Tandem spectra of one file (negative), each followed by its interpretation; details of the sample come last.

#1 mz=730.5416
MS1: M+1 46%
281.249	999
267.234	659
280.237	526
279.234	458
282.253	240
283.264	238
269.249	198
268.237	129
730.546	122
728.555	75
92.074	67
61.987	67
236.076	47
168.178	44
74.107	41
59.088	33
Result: Lipid PE 35:1 (C40H78NO8P, [M-H]-); chains and positions are not fixed. Confidence 0.92. Observed at 14.8 min. Energy setting: 24.
Fragment ions: 730.546: C40H77NO8P- (precursor); 283.264: C18H35O2-; 281.249: C18H33O2-; 279.234: C18H31O2-; 269.249: C17H33O2-; 267.234: C17H31O2-

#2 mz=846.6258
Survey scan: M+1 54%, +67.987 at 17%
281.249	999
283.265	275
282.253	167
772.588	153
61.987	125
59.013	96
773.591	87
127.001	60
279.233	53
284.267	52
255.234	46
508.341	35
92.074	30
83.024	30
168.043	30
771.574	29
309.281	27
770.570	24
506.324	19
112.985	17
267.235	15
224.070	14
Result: Head-group and chain ions give phosphatidylcholine: PC 18:0_18:1, C44H86NO8P, [M+CH3COO]-. Chain lengths come from the fragments; sn-positions and double-bond positions are open. Observed at 14.8 min. Energy setting: 24.
Fragment ions: 772.588: C43H83NO8P- (C3H6O2 lost); 283.265: C18H35O2-; 281.249: C18H33O2-; 279.233: C18H31O2-; 255.234: C16H31O2-

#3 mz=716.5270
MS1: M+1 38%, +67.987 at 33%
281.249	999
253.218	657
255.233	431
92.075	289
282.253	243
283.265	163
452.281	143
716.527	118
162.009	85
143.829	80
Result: Level 3: C39H76NO8P | [M-H]- | PE 34:1 or isomer. Only the total of carbons and double bonds is known. Observed at 14.8 min. Energy setting: 24.
Fragment ions: 716.527: C39H75NO8P- (precursor); 283.265: C18H35O2-; 281.249: C18H33O2-; 255.233: C16H31O2-; 253.218: C16H29O2-

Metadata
Sample origin: Homo sapiens
Instrument: Thermo Q Exactive Orbitrap
Genotype: IFITM3 overexpression
Strain: THP1
Material: cultured cells
Sample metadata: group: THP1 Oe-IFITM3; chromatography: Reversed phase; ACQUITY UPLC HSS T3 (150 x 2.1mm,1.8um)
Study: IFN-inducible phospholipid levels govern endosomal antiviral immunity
